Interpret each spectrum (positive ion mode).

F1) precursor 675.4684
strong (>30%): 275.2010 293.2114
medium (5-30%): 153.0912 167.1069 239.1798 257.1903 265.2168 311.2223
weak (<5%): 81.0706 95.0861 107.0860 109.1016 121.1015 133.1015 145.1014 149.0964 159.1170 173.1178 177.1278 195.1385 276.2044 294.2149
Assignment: The ion is C36H67O11+. Another ion of the same compound would help confirm this. Estimated probability 0.91. It comes off at 749 s.

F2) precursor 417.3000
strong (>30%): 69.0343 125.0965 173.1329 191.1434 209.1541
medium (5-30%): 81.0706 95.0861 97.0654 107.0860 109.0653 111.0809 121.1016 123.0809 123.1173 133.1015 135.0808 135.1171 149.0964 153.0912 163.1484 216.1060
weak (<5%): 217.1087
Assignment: Fragment formulas: 209.1541 C13H21O2+, 191.1434 C13H19O+, 173.1329 C13H17+, 69.0343 C4H5O+. The ion is C26H41O4+. Estimated probability 1.00. It comes off at 751 s.

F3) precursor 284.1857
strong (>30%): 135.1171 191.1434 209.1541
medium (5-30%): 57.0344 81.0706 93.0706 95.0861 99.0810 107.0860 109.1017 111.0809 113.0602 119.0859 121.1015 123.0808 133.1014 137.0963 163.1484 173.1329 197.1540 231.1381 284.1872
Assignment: The ion is C15H26NO4+. Estimated probability 1.00. It comes off at 752 s.

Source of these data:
Sample origin: Mus musculus
MS platform: Q-Exactive
Study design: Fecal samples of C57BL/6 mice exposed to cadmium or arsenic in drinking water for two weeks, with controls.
Method: nanoLC Q-Exactive positive DDA
Material: feces
Time: 2 weeks exposure
Strain: C57BL/6
Medium: drinking water
Data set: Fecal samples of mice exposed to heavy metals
